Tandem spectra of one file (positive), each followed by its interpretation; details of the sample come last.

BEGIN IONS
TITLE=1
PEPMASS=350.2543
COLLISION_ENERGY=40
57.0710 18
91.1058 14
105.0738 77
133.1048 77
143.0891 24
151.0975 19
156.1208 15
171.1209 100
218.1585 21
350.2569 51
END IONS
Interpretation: Unassigned. Observed at 2.0 min.

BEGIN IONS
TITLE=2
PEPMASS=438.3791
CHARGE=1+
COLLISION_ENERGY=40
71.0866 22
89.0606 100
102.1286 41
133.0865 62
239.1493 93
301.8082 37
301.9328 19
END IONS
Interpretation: The ion is C23H52NO6+. Likely class: Organooxygen compounds. Estimated probability 0.96. Observed at 2.0 min.
Fragment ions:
- 71.0866 = C5H11+

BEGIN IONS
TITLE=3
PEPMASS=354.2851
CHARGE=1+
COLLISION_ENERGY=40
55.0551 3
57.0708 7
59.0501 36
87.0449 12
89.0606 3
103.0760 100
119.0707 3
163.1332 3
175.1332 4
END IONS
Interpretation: Ion C17H40NO6+, likely [M+NH4]+ of C17H36O6; structure open. Likely class: Organooxygen compounds. Estimated probability 0.95. Observed at 2.0 min.
Chance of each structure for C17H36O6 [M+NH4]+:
- CCCCOCCOCCOCOCCOCCOCCCC, p=0.38
- something else, p=0.62
Fragment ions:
- 103.0760 = C5H11O2+
- 87.0449 = C4H7O2+
- 59.0501 = C3H7O+
- 57.0708 = C4H9+

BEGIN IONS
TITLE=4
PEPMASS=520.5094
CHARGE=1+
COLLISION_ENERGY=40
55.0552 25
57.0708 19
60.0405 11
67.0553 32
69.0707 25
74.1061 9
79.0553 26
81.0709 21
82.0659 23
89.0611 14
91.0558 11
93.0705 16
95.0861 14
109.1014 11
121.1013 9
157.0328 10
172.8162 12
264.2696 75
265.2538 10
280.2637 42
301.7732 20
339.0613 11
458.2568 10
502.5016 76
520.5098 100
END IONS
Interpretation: [M+H-H2O]+ of Cer 18:1;O2/16:0, C34H67NO3 (rule-based lipid annotation). Double-bond positions are not determined. Observed at 2.0 min.
Fragment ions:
- 520.5098 = precursor
- 502.5016 = C34H64NO+ loss of H2O
- 265.2538 = C18H33O+
- 264.2696 = C18H34N+
- 121.1013 = C9H13+
- 109.1014 = C8H13+
- 95.0861 = C7H11+
- 93.0705 = C7H9+
- 82.0659 = C5H8N+
- 81.0709 = C6H9+
- 79.0553 = C6H7+
- 69.0707 = C5H9+
- 67.0553 = C5H7+
- 57.0708 = C4H9+
- 55.0552 = C4H7+

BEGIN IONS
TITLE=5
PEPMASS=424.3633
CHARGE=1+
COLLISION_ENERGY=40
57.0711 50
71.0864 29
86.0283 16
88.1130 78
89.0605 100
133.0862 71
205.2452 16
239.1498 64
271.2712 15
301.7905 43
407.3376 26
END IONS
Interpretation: The ion is C22H50NO6+. Likely class: Organooxygen compounds. Estimated probability 0.94. Observed at 2.0 min.
Fragment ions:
- 239.1498 = C10H23O6+
- 71.0864 = C5H11+
- 57.0711 = C4H9+

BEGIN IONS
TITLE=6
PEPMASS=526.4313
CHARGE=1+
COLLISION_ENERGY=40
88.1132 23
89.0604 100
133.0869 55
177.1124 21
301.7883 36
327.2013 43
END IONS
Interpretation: The ion is C27H60NO8+. Likely class: Organooxygen compounds. Estimated probability 0.94. Observed at 2.0 min.

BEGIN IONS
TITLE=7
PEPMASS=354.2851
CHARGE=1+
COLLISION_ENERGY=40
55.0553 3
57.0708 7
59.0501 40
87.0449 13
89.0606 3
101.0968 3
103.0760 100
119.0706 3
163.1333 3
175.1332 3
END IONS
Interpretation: Ion C17H40NO6+, likely [M+NH4]+ of C17H36O6; structure open. Likely class: Organooxygen compounds. Estimated probability 0.95. Observed at 2.0 min.
Chance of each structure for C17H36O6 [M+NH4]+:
- CCCCOCCOCCOCOCCOCCOCCCC, p=0.38
- something else, p=0.62
Fragment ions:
- 103.0760 = C5H11O2+
- 87.0449 = C4H7O2+
- 59.0501 = C3H7O+
- 57.0708 = C4H9+

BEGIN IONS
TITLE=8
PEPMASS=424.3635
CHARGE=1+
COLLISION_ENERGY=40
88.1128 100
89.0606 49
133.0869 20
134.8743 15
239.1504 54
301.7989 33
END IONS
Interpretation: The ion is C22H50NO6+. Estimated probability 0.94. Observed at 2.1 min.
Fragment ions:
- 239.1504 = C10H23O6+

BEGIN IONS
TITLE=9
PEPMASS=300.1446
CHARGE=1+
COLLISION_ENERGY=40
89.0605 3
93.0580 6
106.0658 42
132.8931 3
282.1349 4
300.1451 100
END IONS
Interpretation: Formula only (level 4): C14H21NO6, [M+H]+. Observed at 2.1 min.
Fragment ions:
- 300.1451 = precursor
- 282.1349 = C14H20NO5+ loss of H2O
- 106.0658 = C7H8N+
- 93.0580 = C6H7N+•
- 89.0605 = C4H9O2+

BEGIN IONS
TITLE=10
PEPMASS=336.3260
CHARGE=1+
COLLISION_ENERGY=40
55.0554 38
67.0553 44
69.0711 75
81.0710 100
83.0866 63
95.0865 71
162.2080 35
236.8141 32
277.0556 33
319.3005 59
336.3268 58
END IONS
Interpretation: The ion is C22H42NO+. Estimated probability 0.99. Observed at 2.1 min.
Fragment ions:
- 336.3268 = precursor
- 95.0865 = C7H11+
- 83.0866 = C6H11+
- 81.0710 = C6H9+
- 69.0711 = C5H9+
- 67.0553 = C5H7+
- 55.0554 = C4H7+

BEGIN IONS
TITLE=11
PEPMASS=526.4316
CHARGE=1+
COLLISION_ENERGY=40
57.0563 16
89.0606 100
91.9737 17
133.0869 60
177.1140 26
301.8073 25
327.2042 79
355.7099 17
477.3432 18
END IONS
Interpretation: Ion C27H60NO8+, likely [M+NH4]+ of C27H56O8; structure open. Estimated probability 0.95. Observed at 2.1 min.
Chance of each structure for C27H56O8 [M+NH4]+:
- CCCCCCCCCCCCCOCCOCCOCCOCCOCCOCCOCCO, p=0.19
- CCCCCCCCCCCC(C)OCCOCCOCCOCCOCCOCCOCCO (in silico), p=0.10
- something else, p=0.71
Fragment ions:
- 327.2042 = C14H31O8+

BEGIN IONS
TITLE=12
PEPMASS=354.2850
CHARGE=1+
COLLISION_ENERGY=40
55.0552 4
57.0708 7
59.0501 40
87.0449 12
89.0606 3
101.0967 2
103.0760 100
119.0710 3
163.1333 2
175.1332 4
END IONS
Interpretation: Ion C17H40NO6+, likely [M+NH4]+ of C17H36O6; structure open. Likely class: Organooxygen compounds. Estimated probability 0.95. Observed at 2.1 min.
Chance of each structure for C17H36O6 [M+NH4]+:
- CCCCOCCOCCOCOCCOCCOCCCC, p=0.38
- something else, p=0.62
Fragment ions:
- 175.1332 = C9H19O3+
- 103.0760 = C5H11O2+
- 87.0449 = C4H7O2+
- 59.0501 = C3H7O+
- 57.0708 = C4H9+

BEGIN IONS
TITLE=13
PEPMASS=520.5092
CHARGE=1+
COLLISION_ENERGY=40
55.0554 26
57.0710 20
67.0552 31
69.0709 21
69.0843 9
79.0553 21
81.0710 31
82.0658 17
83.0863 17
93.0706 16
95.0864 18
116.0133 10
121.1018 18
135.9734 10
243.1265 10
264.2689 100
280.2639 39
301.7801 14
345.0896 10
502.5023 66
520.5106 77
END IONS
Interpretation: Cer 18:1;O2/16:0, C34H67NO3, [M+H-H2O]+; ceramide by its class-specific fragments. Observed at 2.1 min.
Fragment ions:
- 520.5106 = precursor
- 502.5023 = C34H64NO+ loss of H2O
- 121.1018 = C9H13+
- 95.0864 = C7H11+
- 93.0706 = C7H9+
- 83.0863 = C6H11+
- 82.0658 = C5H8N+
- 81.0710 = C6H9+
- 79.0553 = C6H7+
- 69.0709 = C5H9+
- 67.0552 = C5H7+
- 57.0710 = C4H9+
- 55.0554 = C4H7+

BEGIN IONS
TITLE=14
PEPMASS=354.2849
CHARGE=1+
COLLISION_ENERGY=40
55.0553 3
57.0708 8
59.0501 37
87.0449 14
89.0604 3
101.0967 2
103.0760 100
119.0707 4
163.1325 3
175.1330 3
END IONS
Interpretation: Ion C17H40NO6+, likely [M+NH4]+ of C17H36O6; structure open. Likely class: Organooxygen compounds. Estimated probability 0.95. Observed at 2.2 min.
Chance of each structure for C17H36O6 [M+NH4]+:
- CCCCOCCOCCOCOCCOCCOCCCC, p=0.38
- something else, p=0.62
Fragment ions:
- 103.0760 = C5H11O2+
- 87.0449 = C4H7O2+
- 59.0501 = C3H7O+
- 57.0708 = C4H9+

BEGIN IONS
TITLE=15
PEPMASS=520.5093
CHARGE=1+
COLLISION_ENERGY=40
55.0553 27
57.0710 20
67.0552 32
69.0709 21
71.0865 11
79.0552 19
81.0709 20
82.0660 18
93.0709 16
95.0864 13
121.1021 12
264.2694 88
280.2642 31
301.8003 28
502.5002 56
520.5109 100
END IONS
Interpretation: ceramide; Cer 18:1;O2/16:0; C34H67NO3; [M+H-H2O]+. Observed at 2.2 min.
Fragment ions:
- 520.5109 = precursor
- 502.5002 = C34H64NO+ loss of H2O
- 264.2694 = C18H34N+
- 121.1021 = C9H13+
- 95.0864 = C7H11+
- 93.0709 = C7H9+
- 82.0660 = C5H8N+
- 81.0709 = C6H9+
- 79.0552 = C6H7+
- 71.0865 = C5H11+
- 69.0709 = C5H9+
- 67.0552 = C5H7+
- 57.0710 = C4H9+
- 55.0553 = C4H7+

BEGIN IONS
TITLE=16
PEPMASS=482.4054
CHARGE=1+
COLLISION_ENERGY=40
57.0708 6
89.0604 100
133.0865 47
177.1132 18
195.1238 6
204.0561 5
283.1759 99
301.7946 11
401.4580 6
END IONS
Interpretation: Ion C25H56NO7+, likely [M+NH4]+ of C25H52O7; structure open. Estimated probability 0.92. Observed at 2.2 min.
Chance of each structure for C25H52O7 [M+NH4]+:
- CCCCCCCCCCCCCOCCOCCOCCOCCOCCOCCO, p=0.28
- CCCCCCCCCCCC(C)OCCOCCOCCOCCOCCOCCO (in silico), p=0.06
- something else, p=0.66
Fragment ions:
- 195.1238 = C8H19O5+
- 57.0708 = C4H9+

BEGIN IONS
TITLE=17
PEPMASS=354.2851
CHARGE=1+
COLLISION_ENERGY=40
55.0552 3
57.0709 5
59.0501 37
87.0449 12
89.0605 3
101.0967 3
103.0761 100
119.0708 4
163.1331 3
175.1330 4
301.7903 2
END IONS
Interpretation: Ion C17H40NO6+, likely [M+NH4]+ of C17H36O6; structure open. Likely class: Organooxygen compounds. Estimated probability 0.95. Observed at 2.3 min.
Chance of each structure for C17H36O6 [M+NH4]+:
- CCCCOCCOCCOCOCCOCCOCCCC, p=0.38
- something else, p=0.62
Fragment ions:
- 103.0761 = C5H11O2+
- 87.0449 = C4H7O2+
- 59.0501 = C3H7O+
- 57.0709 = C4H9+

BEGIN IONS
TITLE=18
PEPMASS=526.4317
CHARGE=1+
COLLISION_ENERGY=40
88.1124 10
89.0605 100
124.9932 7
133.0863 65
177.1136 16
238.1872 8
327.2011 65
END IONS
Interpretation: Ion C27H60NO8+, likely [M+NH4]+ of C27H56O8; structure open. Likely class: Organooxygen compounds. Estimated probability 0.97. Observed at 2.3 min.
Chance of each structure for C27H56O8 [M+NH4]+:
- CCCCCCCCCCCCCOCCOCCOCCOCCOCCOCCOCCO, p=0.19
- CCCCCCCCCCCC(C)OCCOCCOCCOCCOCCOCCOCCO (in silico), p=0.10
- something else, p=0.71

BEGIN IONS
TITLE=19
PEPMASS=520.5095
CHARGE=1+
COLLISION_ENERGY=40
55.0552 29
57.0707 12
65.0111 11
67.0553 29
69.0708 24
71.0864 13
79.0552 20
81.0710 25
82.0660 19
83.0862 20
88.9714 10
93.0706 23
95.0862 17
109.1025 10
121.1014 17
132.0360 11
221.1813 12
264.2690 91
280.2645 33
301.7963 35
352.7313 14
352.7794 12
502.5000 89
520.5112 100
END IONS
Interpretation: Head-group and chain ions give ceramide: Cer 18:1;O2/16:0, C34H67NO3, [M+H-H2O]+. Observed at 2.3 min.
Fragment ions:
- 520.5112 = precursor
- 502.5000 = C34H64NO+ loss of H2O
- 280.2645 = C18H34NO+
- 121.1014 = C9H13+
- 109.1025 = C8H13+
- 95.0862 = C7H11+
- 93.0706 = C7H9+
- 83.0862 = C6H11+
- 82.0660 = C5H8N+
- 81.0710 = C6H9+
- 79.0552 = C6H7+
- 71.0864 = C5H11+
- 69.0708 = C5H9+
- 67.0553 = C5H7+
- 57.0707 = C4H9+
- 55.0552 = C4H7+

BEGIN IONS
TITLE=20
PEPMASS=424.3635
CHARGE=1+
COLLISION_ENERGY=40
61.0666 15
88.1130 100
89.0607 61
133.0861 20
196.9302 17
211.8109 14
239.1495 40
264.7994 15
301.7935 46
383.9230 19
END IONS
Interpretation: The ion is C22H50NO6+. Likely class: Organooxygen compounds. Estimated probability 0.94. Observed at 2.3 min.
Fragment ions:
- 239.1495 = C10H23O6+

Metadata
Instrument: Thermo Q Exactive HF hybrid Orbitrap
Study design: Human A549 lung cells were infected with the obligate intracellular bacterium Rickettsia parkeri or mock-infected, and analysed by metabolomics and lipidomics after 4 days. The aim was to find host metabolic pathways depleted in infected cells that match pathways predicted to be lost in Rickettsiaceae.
This injection: run type: blank
Study: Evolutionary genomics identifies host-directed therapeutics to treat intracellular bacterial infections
